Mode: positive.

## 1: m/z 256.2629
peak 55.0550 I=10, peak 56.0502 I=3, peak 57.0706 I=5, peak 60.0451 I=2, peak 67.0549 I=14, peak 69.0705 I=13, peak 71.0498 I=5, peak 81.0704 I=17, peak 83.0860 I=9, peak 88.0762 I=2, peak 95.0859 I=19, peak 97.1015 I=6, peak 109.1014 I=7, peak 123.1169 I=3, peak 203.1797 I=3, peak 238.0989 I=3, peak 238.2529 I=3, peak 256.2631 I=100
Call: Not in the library, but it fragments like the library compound (CCCCCCCCCCCCCC(=O)CN) offset by +14.0157 = +CH2. That gives C16H33NO ([M+H]+). Reads as one more CH2 (methylated form or homolog). The link is tentative. tR 169 s.
Peak assignments: 55.0550 C4H7+ | 56.0502 C3H6N+ | 57.0706 C4H9+ | 60.0451 C2H6NO+ | 67.0549 C5H7+ | 69.0705 C5H9+ | 71.0498 C4H7O+ | 81.0704 C6H9+ | 83.0860 C6H11+ | 95.0859 C7H11+ | 97.1015 C7H13+ | 109.1014 C8H13+ | 123.1169 C9H15+ | 238.2529 C16H32N+ loss of H2O | 256.2631 C16H34NO+ (precursor)

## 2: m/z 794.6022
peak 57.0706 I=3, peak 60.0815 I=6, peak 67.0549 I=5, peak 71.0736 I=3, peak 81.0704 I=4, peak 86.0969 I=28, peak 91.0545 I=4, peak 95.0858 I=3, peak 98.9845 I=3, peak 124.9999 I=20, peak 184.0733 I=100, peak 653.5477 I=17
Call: Composition C44H86NNaO7P+; not identified further. Likely class: Glycerophospholipids. This ion alone may not settle the call. tR 232 s.
Peak assignments: 60.0815 C3H10N+ | 67.0549 C5H7+ | 86.0969 C5H12N+

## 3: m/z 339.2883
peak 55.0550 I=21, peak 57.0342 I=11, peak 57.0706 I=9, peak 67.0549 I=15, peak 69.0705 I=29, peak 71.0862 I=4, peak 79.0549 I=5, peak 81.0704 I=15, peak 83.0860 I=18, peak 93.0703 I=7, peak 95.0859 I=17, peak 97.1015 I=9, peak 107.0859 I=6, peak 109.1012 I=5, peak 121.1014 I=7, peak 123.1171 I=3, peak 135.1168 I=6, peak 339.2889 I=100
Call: Likely formula C21H40O4 ([M+H-H2O]+, ion C21H39O3+). Likely class: Glycerolipids. tR 184 s.
Peak assignments: 55.0550 C4H7+ | 57.0342 C3H5O+ | 57.0706 C4H9+ | 67.0549 C5H7+ | 69.0705 C5H9+ | 71.0862 C5H11+ | 79.0549 C6H7+ | 81.0704 C6H9+ | 83.0860 C6H11+ | 93.0703 C7H9+ | 95.0859 C7H11+ | 97.1015 C7H13+ | 107.0859 C8H11+ | 109.1012 C8H13+ | 121.1014 C9H13+ | 123.1171 C9H15+ | 135.1168 C10H15+ | 339.2889 C21H39O3+ (precursor)

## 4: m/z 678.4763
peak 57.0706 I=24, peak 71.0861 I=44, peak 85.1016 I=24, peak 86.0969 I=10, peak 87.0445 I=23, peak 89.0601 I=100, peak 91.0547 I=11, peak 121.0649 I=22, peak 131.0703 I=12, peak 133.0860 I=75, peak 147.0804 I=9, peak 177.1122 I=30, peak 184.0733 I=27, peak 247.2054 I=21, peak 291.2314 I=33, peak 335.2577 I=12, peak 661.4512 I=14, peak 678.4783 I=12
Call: Composition C35H68NO11+; not identified further. Likely class: Phenol ethers. tR 181 s.
Peak assignments: 57.0706 C4H9+ | 71.0861 C5H11+ | 85.1016 C6H13+ | 87.0445 C4H7O2+ | 89.0601 C4H9O2+ | 91.0547 C7H7+ | 121.0649 C8H9O+ | 131.0703 C6H11O3+ | 133.0860 C6H13O3+ | 147.0804 C10H11O+ | 177.1122 C8H17O4+ | 184.0733 C9H12O4+• | 247.2054 C17H27O+ | 291.2314 C19H31O2+ | 335.2577 C21H35O3+ | 661.4512 C35H65O11+ loss of NH3 | 678.4783 C35H68NO11+ (precursor)

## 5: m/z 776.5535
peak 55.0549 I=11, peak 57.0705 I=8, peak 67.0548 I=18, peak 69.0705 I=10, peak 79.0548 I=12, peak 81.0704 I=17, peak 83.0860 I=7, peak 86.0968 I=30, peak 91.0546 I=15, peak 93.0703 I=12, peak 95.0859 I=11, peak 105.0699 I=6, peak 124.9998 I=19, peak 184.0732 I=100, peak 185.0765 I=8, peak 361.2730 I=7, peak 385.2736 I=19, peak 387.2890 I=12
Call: Composition C45H79NO7P+; not identified further. Likely class: Glycerophospholipids. tR 226 s.
Peak assignments: 55.0549 C4H7+ | 57.0705 C4H9+ | 67.0548 C5H7+ | 69.0705 C5H9+ | 79.0548 C6H7+ | 81.0704 C6H9+ | 83.0860 C6H11+ | 86.0968 C5H12N+ | 91.0546 C7H7+ | 93.0703 C7H9+ | 95.0859 C7H11+ | 105.0699 C8H9+ | 124.9998 C2H6O4P+ | 184.0732 C5H15NO4P+ | 361.2730 C23H37O3+ | 387.2890 C25H39O3+

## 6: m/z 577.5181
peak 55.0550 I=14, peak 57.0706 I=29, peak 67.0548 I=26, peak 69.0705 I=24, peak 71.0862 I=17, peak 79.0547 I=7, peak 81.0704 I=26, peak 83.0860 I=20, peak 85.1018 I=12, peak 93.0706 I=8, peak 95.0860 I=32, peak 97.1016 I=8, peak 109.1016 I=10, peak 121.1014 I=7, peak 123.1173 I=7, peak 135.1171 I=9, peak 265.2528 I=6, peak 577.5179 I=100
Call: Best ion formula, uncertain: C37H69O4+. tR 216 s.
Peak assignments: 55.0550 C4H7+ | 57.0706 C4H9+ | 67.0548 C5H7+ | 69.0705 C5H9+ | 71.0862 C5H11+ | 79.0547 C6H7+ | 81.0704 C6H9+ | 83.0860 C6H11+ | 85.1018 C6H13+ | 93.0706 C7H9+ | 95.0860 C7H11+ | 97.1016 C7H13+ | 109.1016 C8H13+ | 121.1014 C9H13+ | 123.1173 C9H15+ | 135.1171 C10H15+ | 265.2528 C18H33O+ | 577.5179 C37H69O4+ (precursor)

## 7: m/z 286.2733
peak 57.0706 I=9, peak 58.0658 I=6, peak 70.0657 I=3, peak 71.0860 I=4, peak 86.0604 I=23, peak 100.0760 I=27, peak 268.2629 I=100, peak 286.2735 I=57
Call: Likely formula C17H35NO2 ([M+H]+, ion C17H36NO2+). tR 165 s.
Peak assignments: 57.0706 C4H9+ | 58.0658 C3H8N+ | 71.0860 C5H11+ | 86.0604 C4H8NO+ | 100.0760 C5H10NO+ | 268.2629 C17H34NO+ loss of H2O | 286.2735 C17H36NO2+ (precursor)

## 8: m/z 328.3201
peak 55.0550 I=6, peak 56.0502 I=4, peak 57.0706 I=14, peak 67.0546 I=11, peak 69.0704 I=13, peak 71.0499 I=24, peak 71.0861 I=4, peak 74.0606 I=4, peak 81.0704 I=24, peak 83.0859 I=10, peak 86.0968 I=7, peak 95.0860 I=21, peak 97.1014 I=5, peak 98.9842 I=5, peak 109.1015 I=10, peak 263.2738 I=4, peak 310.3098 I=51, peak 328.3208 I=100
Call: Composition C20H42NO2+; not identified further. tR 175 s.
Ranked candidates for C20H41NO2 [M+H]+: 6-(13-hydroxytetradecyl)-2-methylpiperidin-3-ol, CC(O)CCCCCCCCCCCCC1CCC(O)C(C)N1 (0.20) | not listed (0.80)
Peak assignments: 55.0550 C4H7+ | 56.0502 C3H6N+ | 57.0706 C4H9+ | 67.0546 C5H7+ | 69.0704 C5H9+ | 71.0499 C4H7O+ | 71.0861 C5H11+ | 74.0606 C3H8NO+ | 81.0704 C6H9+ | 83.0859 C6H11+ | 86.0968 C5H12N+ | 95.0860 C7H11+ | 97.1014 C7H13+ | 109.1015 C8H13+ | 263.2738 C19H35+ loss of CH7NO2 | 310.3098 C20H40NO+ loss of H2O | 328.3208 C20H42NO2+ (precursor)

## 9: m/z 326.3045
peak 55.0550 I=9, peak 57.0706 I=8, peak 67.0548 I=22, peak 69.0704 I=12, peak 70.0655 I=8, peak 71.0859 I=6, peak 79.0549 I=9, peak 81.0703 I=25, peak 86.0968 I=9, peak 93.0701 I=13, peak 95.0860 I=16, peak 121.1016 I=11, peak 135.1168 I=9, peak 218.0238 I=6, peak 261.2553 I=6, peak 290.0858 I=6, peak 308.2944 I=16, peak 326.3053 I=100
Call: Composition C20H40NO2+; not identified further. tR 172 s.
Peak assignments: 55.0550 C4H7+ | 57.0706 C4H9+ | 67.0548 C5H7+ | 69.0704 C5H9+ | 70.0655 C4H8N+ | 71.0859 C5H11+ | 79.0549 C6H7+ | 81.0703 C6H9+ | 86.0968 C5H12N+ | 93.0701 C7H9+ | 95.0860 C7H11+ | 121.1016 C9H13+ | 135.1168 C10H15+ | 308.2944 C20H38NO+ loss of H2O | 326.3053 C20H40NO2+ (precursor)

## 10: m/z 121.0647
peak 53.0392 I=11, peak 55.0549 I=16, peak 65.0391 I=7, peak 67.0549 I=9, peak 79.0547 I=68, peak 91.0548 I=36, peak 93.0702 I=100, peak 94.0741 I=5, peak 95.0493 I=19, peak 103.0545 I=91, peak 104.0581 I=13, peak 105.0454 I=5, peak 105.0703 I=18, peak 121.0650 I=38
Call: Composition C8H9O+; not identified further. Likely class: Benzene and substituted derivatives. tR 12 s.
Peak assignments: 53.0392 C4H5+ loss of C4H4O | 55.0549 C4H7+ loss of C4H2O | 65.0391 C5H5+ loss of C3H4O | 67.0549 C5H7+ loss of C3H2O | 79.0547 C6H7+ loss of C2H2O | 91.0548 C7H7+ loss of CH2O | 93.0702 C7H9+ loss of CO | 95.0493 C6H7O+ loss of C2H2 | 103.0545 C8H7+ loss of H2O | 121.0650 C8H9O+ (precursor)

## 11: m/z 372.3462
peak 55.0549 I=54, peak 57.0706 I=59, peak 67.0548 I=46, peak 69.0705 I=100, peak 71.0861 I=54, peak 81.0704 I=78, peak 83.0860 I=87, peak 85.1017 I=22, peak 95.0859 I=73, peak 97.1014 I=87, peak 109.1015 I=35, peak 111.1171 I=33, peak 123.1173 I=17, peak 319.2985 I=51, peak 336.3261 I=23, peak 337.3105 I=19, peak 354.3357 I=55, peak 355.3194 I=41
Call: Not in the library, but it fragments like FA 22:1 amide offset by +34.0055 = +H2O2. Likely C22H45NO3, observed as [M+H]+. The scaffold is a hypothesis. tR 179 s.
Peak assignments: 55.0549 C4H7+ | 57.0706 C4H9+ | 67.0548 C5H7+ | 69.0705 C5H9+ | 71.0861 C5H11+ | 81.0704 C6H9+ | 83.0860 C6H11+ | 85.1017 C6H13+ | 95.0859 C7H11+ | 97.1014 C7H13+ | 109.1015 C8H13+ | 111.1171 C8H15+ | 123.1173 C9H15+ | 337.3105 C22H41O2+ loss of H2O + NH3

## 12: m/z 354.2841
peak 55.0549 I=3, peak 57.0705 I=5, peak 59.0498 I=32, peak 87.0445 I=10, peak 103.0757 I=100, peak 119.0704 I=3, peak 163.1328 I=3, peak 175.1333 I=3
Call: Likely formula C17H36O6 ([M+NH4]+, ion C17H40NO6+). Likely class: Organooxygen compounds. tR 173 s.
Ranked candidates for C17H36O6 [M+NH4]+: CCCCOCCOCCOCOCCOCCOCCCC (0.42) | not listed (0.58)
Peak assignments: 57.0705 C4H9+ | 59.0498 C3H7O+ | 87.0445 C4H7O2+ | 103.0757 C5H11O2+

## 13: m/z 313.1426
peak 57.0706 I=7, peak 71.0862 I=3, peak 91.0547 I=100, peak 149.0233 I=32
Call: Composition C19H21O4+; not identified further. Likely class: Benzene and substituted derivatives. tR 183 s.
Peak assignments: 57.0706 C4H9+ | 91.0547 C7H7+ | 149.0233 C8H5O3+

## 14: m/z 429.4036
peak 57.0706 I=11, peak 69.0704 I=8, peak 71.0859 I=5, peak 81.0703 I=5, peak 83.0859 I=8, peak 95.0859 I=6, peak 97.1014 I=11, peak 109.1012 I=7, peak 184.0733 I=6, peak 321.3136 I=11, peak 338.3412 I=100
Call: Composition C25H53N2O3+; not identified further. tR 199 s.
Peak assignments: 57.0706 C4H9+ | 69.0704 C5H9+ | 71.0859 C5H11+ | 81.0703 C6H9+ | 83.0859 C6H11+ | 95.0859 C7H11+ | 97.1014 C7H13+ | 109.1012 C8H13+ | 338.3412 C22H44NO+ loss of C3H9NO2

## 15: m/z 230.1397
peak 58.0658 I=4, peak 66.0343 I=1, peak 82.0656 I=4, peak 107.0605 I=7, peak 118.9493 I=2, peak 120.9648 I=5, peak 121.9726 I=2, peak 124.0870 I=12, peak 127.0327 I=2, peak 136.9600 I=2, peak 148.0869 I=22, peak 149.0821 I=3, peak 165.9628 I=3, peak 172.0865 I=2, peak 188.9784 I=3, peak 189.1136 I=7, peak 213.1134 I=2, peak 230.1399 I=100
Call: Composition C12H16N5+; not identified further. Likely class: Diazines. tR 335 s.
Peak assignments: 58.0658 C3H8N+ | 66.0343 C4H4N+ | 82.0656 C5H8N+ | 107.0605 C6H7N2+ | 124.0870 C6H10N3+ | 148.0869 C8H10N3+ loss of C4H6N2 | 149.0821 C7H9N4+ loss of C5H7N | 172.0865 C10H10N3+ loss of C2H6N2 | 189.1136 C10H13N4+ loss of C2H3N | 213.1134 C12H13N4+ loss of NH3 | 230.1399 C12H16N5+ (precursor)

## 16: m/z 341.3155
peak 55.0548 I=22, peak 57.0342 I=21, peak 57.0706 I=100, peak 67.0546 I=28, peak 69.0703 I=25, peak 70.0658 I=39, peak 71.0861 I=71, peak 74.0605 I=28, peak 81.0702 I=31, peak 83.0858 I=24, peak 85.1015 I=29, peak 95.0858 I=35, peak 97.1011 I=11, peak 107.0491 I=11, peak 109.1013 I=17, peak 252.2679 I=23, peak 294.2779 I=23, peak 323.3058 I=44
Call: Best ion formula, uncertain: C20H41N2O2+. This ion alone may not settle the call. tR 170 s.
Peak assignments: 55.0548 C4H7+ | 57.0342 C3H5O+ | 57.0706 C4H9+ | 67.0546 C5H7+ | 69.0703 C5H9+ | 70.0658 C4H8N+ | 71.0861 C5H11+ | 74.0605 C3H8NO+ | 81.0702 C6H9+ | 83.0858 C6H11+ | 85.1015 C6H13+ | 95.0858 C7H11+ | 97.1011 C7H13+ | 107.0491 C7H7O+ | 109.1013 C8H13+ | 252.2679 C17H34N+ loss of C3H7NO2 | 323.3058 C20H39N2O+ loss of H2O

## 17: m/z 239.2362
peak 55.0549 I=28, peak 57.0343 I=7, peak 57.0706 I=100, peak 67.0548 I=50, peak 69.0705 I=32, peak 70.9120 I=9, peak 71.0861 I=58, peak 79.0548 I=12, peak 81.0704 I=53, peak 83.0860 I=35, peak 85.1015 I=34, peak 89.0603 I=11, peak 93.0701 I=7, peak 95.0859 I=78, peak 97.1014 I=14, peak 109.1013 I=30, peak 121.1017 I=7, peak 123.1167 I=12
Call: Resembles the [M+H-H2O]+ spectrum of stearic acid (CCCCCCCCCCCCCCCCCC(=O)O, m/z 267.2682); the precursor differs by -C2H4. Ion formula C16H31O+. The scaffold is a hypothesis. tR 3 s.
Peak assignments: 55.0549 C4H7+ | 57.0343 C3H5O+ | 57.0706 C4H9+ | 67.0548 C5H7+ | 69.0705 C5H9+ | 71.0861 C5H11+ | 79.0548 C6H7+ | 81.0704 C6H9+ | 83.0860 C6H11+ | 85.1015 C6H13+ | 93.0701 C7H9+ | 95.0859 C7H11+ | 97.1014 C7H13+ | 109.1013 C8H13+ | 123.1167 C9H15+

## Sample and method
Instrument: Q Exactive Plus
Study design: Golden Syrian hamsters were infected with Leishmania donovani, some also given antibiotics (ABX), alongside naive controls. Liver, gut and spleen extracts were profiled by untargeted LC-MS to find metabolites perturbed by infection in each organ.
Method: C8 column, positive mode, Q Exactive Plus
Run type: blank
Study: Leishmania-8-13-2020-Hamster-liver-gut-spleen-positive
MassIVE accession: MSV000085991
